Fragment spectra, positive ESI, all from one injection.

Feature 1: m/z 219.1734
vs (> 70 %)	201.1640 [C15H21+]
s (30–70 %)	219.1752 [C15H23O+ (precursor)]; 159.1201
m (10–30 %)	202.1683; 119.0862 [C9H11+]; 161.1299; 145.1031; 104.9280; 189.1684
w (≤ 10 %)	100.9449; 203.1770; 93.0738; 149.0182; 160.1268; 197.0145; 151.0740; 200.0456; 129.0690; 184.0260; 195.0475; 209.0649; 162.1375; 191.0219; 133.0981; 177.1198; 144.0932; 147.1154 [C11H15+]; 175.0411; 98.0676; 186.1429; 109.0727; 123.1157 [C9H15+]; 173.1320 [C13H17+]; 204.0849
Interpretation: Ion formula C15H23O+; adduct and structure open. It comes off at 1.9 min.

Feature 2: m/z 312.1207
vs (> 70 %)	312.1219 [C16H19NNaO4+ (precursor)]
s (30–70 %)	149.0607 [C9H9O2+]
m (10–30 %)	233.0805 [C13H13O4+]; 293.1000
w (≤ 10 %)	275.0922; 149.0001; 275.9676; 217.0546; 209.0441; 294.1151; 270.1078 [C14H17NNaO3+]; 127.0377; 272.1058; 257.2532; 107.0842; 133.0929; 253.0992; 309.0487; 167.0279; 281.0490; 213.0518 [C11H10NaO3+]; 149.0377; 221.0395; 224.0792; 251.0670 [C14H12NaO3+]; 281.1141; 295.1143; 105.0300 [C5H6NaO+]; 230.9203; 246.1042; 190.9149; 191.0114; 203.1799; 295.8806; 177.0493; 278.9403
Interpretation: Ion C16H19NNaO4+, likely [M+Na]+ of C16H19NO4; structure open. Likely class: Quinolines and derivatives. This ion alone may not settle the call. It comes off at 3.6 min.

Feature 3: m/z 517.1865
vs (> 70 %)	259.0961 [C15H15O4+]; 274.0694
m (10–30 %)	273.0618 [C11H13O8+]; 275.0757; 260.0991
w (≤ 10 %)	261.0996; 229.0494 [C13H9O4+]; 227.0673; 203.0651; 231.0545; 189.0545; 259.1702; 286.0671; 229.0970; 213.0537; 290.0714
Interpretation: Ion formula C30H29O8+; adduct and structure open. Likely class: Coumarins and derivatives. It comes off at 5.8 min.

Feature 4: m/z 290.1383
vs (> 70 %)	290.1387 [C16H20NO4+ (precursor)]
m (10–30 %)	230.1172 [C14H16NO2+]; 202.0862 [C12H12NO2+]; 272.1273 [C16H18NO3+]
w (≤ 10 %)	172.0736 [C11H10NO+]; 200.0709 [C12H10NO2+]; 144.0821; 216.1017 [C13H14NO2+]; 231.1180; 203.0885; 232.0930; 273.1301; 218.0823 [C12H12NO3+]; 260.1327; 216.0635; 201.0777; 274.1296; 190.0858 [C11H12NO2+]; 188.0704 [C11H10NO2+]; 160.0783; 214.0833; 251.0659; 98.9760; 105.0365; 182.0542; 184.0694; 279.0606; 222.0906 [C15H12NO+]; 245.1349; 173.0767; 244.1242; 145.0870; 185.0495; 131.0849; 254.1170 [C16H16NO2+]; 219.0841
Interpretation: Level 3: related to the [M+H]+ ion of Dubinidine, COc1c2c(nc3ccccc13)OC(C(C)(O)CO)C2, with +CH2 (+14.0157 Da). (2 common, 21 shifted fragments) So [M+H]+ of C16H19NO4. The link is tentative. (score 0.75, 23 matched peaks). It comes off at 1.7 min.

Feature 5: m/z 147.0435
vs (> 70 %)	147.0436 [C9H7O2+ (precursor)]
s (30–70 %)	119.0486 [C8H7O+]
w (≤ 10 %)	91.0537 [C7H7+]; 130.0139; 92.0583; 78.9971; 120.0394; 131.0880
Interpretation: Ion formula C9H7O2+; adduct and structure open. It comes off at 1.6 min.

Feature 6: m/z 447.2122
vs (> 70 %)	447.2122 [C23H31N2O7+ (precursor)]
s (30–70 %)	134.0598 [C8H8NO+]
m (10–30 %)	152.1054 [C9H14NO+]
w (≤ 10 %)	121.0655 [C8H9O+]; 296.1125 [C14H18NO6+]; 135.0631; 152.0666; 387.1420; 127.0406
Interpretation: Ion C23H31N2O7+, likely [M+H]+ of C23H30N2O7; structure open. Likely class: Benzene and substituted derivatives. It comes off at 2.6 min.
Possible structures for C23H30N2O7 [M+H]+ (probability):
  CNCCc1ccc(OC2OC(COC(=O)c3ccccc3NC)C(O)C(O)C2O)cc1 (in silico), p=0.18
  something else, p=0.82

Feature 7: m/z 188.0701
vs (> 70 %)	188.0703 [C11H10NO2+ (precursor)]
s (30–70 %)	146.0604 [C9H8NO+]
m (10–30 %)	144.0798 [C10H10N+]; 118.0628
w (≤ 10 %)	143.0717; 97.9706; 133.0949; 170.0680; 97.9940; 159.0636; 181.9499; 164.9734; 147.0602; 163.9702; 127.1208; 174.0366; 146.9601; 115.0556; 117.0683 [C9H9+]; 176.9837; 160.9984; 145.0817; 120.9761; 123.0765; 155.0540; 116.0507; 132.0823
Interpretation: Ion formula C11H10NO2+; adduct and structure open. It comes off at 1.4 min.

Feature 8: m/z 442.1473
vs (> 70 %)	442.1459 [C21H25NNaO8+ (precursor)]
s (30–70 %)	280.0951
m (10–30 %)	439.2303; 440.2323; 263.0750; 281.0970; 332.2431; 207.0679; 327.0689; 403.0950
w (≤ 10 %)	399.0714; 140.0697 [C7H10NO2+]; 144.0952; 173.0566 [C9H10NaO2+]; 426.1254; 354.0840; 440.0339; 316.0964; 193.0871 [C11H13O3+]; 309.8918; 331.0579; 345.0708; 390.1223; 422.1347; 206.0440 [C10H8NO4+]; 347.8652; 369.8021; 397.3488; 402.0556; 422.0571; 126.0520 [C4H9NNaO2+]; 258.1143; 205.0283; 393.8711; 151.0718 [C7H12NaO2+]; 258.9810
Interpretation: Ion C21H25NNaO8+, likely [M+Na]+ of C21H25NO8; structure open. Likely class: Organooxygen compounds. This ion alone may not settle the call. It comes off at 2.2 min.

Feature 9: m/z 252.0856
vs (> 70 %)	134.0440 [C4H8NO4+]
s (30–70 %)	252.0865 [C12H14NO5+ (precursor)]
m (10–30 %)	234.0768 [C12H12NO4+]; 91.0540 [C7H7+]; 88.0396 [C3H6NO2+]
w (≤ 10 %)	177.0555; 206.0810 [C11H12NO3+]; 234.9453; 116.0344 [C4H6NO3+]; 235.0812; 89.0387
Interpretation: Level 3: C12H13NO5 | [M+H]+ | Phenylacetylaspartic acid or isomer | O=C(O)CC(NC(=O)Cc1ccccc1)C(=O)O. Belongs to Organic acids and derivatives > Carboxylic acids and derivatives. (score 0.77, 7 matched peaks). It comes off at 1.8 min.

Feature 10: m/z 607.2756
vs (> 70 %)	487.2345 [C27H35O8+]
s (30–70 %)	469.2223; 451.2114; 441.2256 [C26H33O6+]; 547.2528 [C29H39O10+]; 423.2146 [C26H31O5+]; 488.2353
m (10–30 %)	381.2043 [C24H29O4+]; 470.2249; 197.1325 [C15H17+]; 355.1896 [C22H27O4+]; 459.2374 [C26H35O7+]; 405.2086 [C19H33O9+]; 377.2156 [C18H33O8+]; 311.1971 [C21H27O2+]; 379.2302 [C18H35O8+]; 337.1784 [C22H25O3+]; 157.1004 [C12H13+]; 424.2196; 433.1985; 427.2117 [C25H31O6+]; 267.1739 [C19H23O+]; 161.0921; 529.2469; 241.1214 [C16H17O2+]; 159.1171 [C12H15+]; 277.1523; 452.2222; 434.2036; 445.2241; 359.1958; 327.1890
w (≤ 10 %)	295.2070 [C21H27O+]; 387.1968 [C19H31O8+]; 229.1229 [C15H17O2+]; 225.1269 [C16H17O+]
Interpretation: Ion C31H43O12+, likely [M+H]+ of C31H42O12; structure open. It comes off at 3.8 min.

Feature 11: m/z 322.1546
vs (> 70 %)	134.0596 [C8H8NO+]
s (30–70 %)	322.1566 [C19H20N3O2+ (precursor)]
m (10–30 %)	189.1013 [C11H13N2O+]
w (≤ 10 %)	135.0640; 171.0925 [C11H11N2+]; 116.0485 [C8H6N+]; 281.0809; 205.0988
Interpretation: Ion C19H20N3O2+, likely [M+H]+ of C19H19N3O2; structure open. It comes off at 4.7 min.
Possible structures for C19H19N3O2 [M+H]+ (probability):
  CNc1ccccc1C(=O)N1CCOC(c2cccc(C#N)c2)C1 (in silico), p=0.13
  something else, p=0.87

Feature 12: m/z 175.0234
vs (> 70 %)	129.0167 [C5H5O4+]
s (30–70 %)	139.0020
m (10–30 %)	111.0081 [C5H3O3+]; 157.9993; 157.0126 [C6H5O5+]; 122.9703; 108.0166; 87.9856; 147.0313; 112.0083; 84.9572; 117.0530
w (≤ 10 %)	130.0938; 150.0450; 156.9139; 115.0015 [C4H3O4+]; 142.0327; 144.9810; 170.9640; 125.0029; 167.9959; 172.9932; 129.0769; 172.0043; 161.0978
Interpretation: Ion C6H7O6+, likely [M+H]+ of C6H6O6; structure open. It comes off at 0.4 min.

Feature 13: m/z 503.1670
vs (> 70 %)	252.0862 [C12H14NO5+]
s (30–70 %)	134.0436 [C4H8NO4+]
m (10–30 %)	193.0476 [C10H9O4+]
w (≤ 10 %)	234.0770 [C12H12NO4+]; 253.0907; 91.0538 [C7H7+]; 274.0635; 206.0792 [C11H12NO3+]; 355.1036; 88.0388; 355.0389; 116.0394; 135.0479; 177.0536; 252.2079; 500.1924; 246.2777; 136.0755; 146.0602; 126.0593; 254.0909; 273.0068
Interpretation: Ion formula C24H27N2O10+; adduct and structure open. Likely class: Carboxylic acids and derivatives. It comes off at 1.8 min.

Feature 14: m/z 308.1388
vs (> 70 %)	134.0598 [C8H8NO+]
s (30–70 %)	308.1397 [C18H18N3O2+ (precursor)]
m (10–30 %)	266.0720; 275.0739; 191.0817 [C10H11N2O2+]
w (≤ 10 %)	229.0849; 135.0636; 95.0525; 213.0497; 257.0671; 134.0306; 130.0638 [C9H8N+]; 187.0433; 259.1015; 91.0550; 156.0940; 116.0459; 123.0410; 152.0579; 260.0987; 260.9860; 172.0605; 225.1597; 244.9961; 136.0687; 115.0492; 159.0406; 83.0218; 147.1161; 233.0626; 243.0688; 294.8632; 108.0810; 189.0521; 276.9973; 305.0951
Interpretation: Ion C18H18N3O2+, likely [M+H]+ of C18H17N3O2; structure open. It comes off at 4.7 min.
Possible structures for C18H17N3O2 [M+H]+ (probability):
  Anitrazafen, COc1ccc(-c2nnc(C)nc2-c2ccc(OC)cc2)cc1, p=0.36
  CNc1ccccc1C(=O)NCC(=O)c1c[nH]c2ccccc12 (in silico), p=0.07
  something else, p=0.57

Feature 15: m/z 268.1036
vs (> 70 %)	136.0614 [C5H6N5+]
s (30–70 %)	268.1035 [C10H14N5O4+ (precursor)]
m (10–30 %)	137.0495; 145.0487 [C6H9O4+]; 119.0328 [C4H7O4+]
w (≤ 10 %)	182.0460; 241.9791; 182.9578; 216.9699; 124.9678; 85.0296 [C4H5O2+]; 163.0629; 193.0469; 109.0056; 196.9701; 197.8925; 210.9148; 264.9143; 199.0295; 195.0280; 244.9958; 195.0455; 180.9563; 225.9316; 201.0973; 144.9348; 251.0796
Interpretation: Ion C10H14N5O4+, likely [M+H]+ of C10H13N5O4; structure open. Likely class: Purine nucleosides. It comes off at 0.6 min.
Possible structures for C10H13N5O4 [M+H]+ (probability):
  Adenosine, Nc1ncnc2c1ncn2C1OC(CO)C(O)C1O, p=0.25
  something else, p=0.75

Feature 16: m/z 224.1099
vs (> 70 %)	134.0593 [C8H8NO+]
s (30–70 %)	121.0643 [C8H9O+]
m (10–30 %)	224.1066; 152.1078 [C9H14NO+]; 105.0363 [C4H9OS+]
w (≤ 10 %)	182.9810; 184.9665; 93.0688 [C7H9+]; 95.0424; 121.0430; 158.0224; 103.0551 [C8H7+]; 122.0722; 91.0534; 133.0576; 156.9765; 202.0754; 77.0391; 97.9675; 122.0323; 174.9824; 151.0405; 181.0291; 121.0288; 135.0470; 165.0849; 176.9765; 178.9827; 127.0390; 177.0444; 145.0685; 194.9951; 199.9946
Interpretation: Ion formula C12H18NOS+; adduct and structure open. It comes off at 2.6 min.
Possible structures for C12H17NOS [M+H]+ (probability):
  S-butyl 2-(methylamino)benzenecarbothioate, CCCCSC(=O)c1ccccc1NC, p=0.11
  something else, p=0.89

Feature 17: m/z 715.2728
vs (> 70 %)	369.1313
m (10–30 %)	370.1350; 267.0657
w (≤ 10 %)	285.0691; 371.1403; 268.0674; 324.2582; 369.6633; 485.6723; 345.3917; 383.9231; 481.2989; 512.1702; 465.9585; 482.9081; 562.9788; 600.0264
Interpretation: Ion formula C38H44NaO12+; adduct and structure open. Likely class: Coumarins and derivatives. It comes off at 5.9 min.

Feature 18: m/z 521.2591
vs (> 70 %)	209.1528 [C13H21O2+]
s (30–70 %)	227.1637 [C13H23O3+]; 207.1368 [C13H19O2+]
m (10–30 %)	387.2006 [C19H31O8+]; 191.1448; 507.4940; 498.4954; 207.0603; 518.3215; 225.1514; 149.1335 [C11H17+]; 102.0951; 161.1328 [C12H17+]; 324.0308
w (≤ 10 %)	208.1412; 131.0866 [C10H11+]; 148.0002; 518.2327; 519.0973; 213.1245; 221.1904 [C15H25O+]; 477.1586; 443.0411; 495.9103; 519.0089; 301.0173; 398.7180; 107.0068; 200.9866 [C3H5O10+]; 267.9300; 484.8509; 121.1085; 151.1140; 209.1886 [C14H25O+]; 235.1743; 385.9593
Interpretation: Ion formula C24H41O12+; adduct and structure open. It comes off at 2.1 min.
Possible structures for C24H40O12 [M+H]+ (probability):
  CC1=CC(=O)CC(C)(C)C1(O)CCC(C)OC1OC(COC2OC(CO)C(O)C2O)C(O)C(O)C1O, p=0.14
  7,8-Dihydrovomifoliol 9-[apiosyl-(1->6)-glucoside], CC1=CC(=O)CC(C)(C)C1(O)CCC(C)OC1OC(COC2OCC(O)(CO)C2O)C(O)C(O)C1O, p=0.07
  CC(C=CC12OC1(C)CC(O)CC2(C)C)OC1OC(CO)C(O)C(O)C1OC1OCC(O)(CO)C1O, p=0.04
  something else, p=0.75

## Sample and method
Species: Citrus sinensis
Mass spectrometer: maXis 4G
Preparation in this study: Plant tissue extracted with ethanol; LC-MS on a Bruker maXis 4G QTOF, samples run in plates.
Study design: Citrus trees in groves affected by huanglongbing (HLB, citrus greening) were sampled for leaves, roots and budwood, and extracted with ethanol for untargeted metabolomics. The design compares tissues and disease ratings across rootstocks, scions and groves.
Strain: Parson Brown
Genotype: rootstock: Sour Orange
Health: Sick
Material: Roots
Hlb disease rating: 4
Dataset: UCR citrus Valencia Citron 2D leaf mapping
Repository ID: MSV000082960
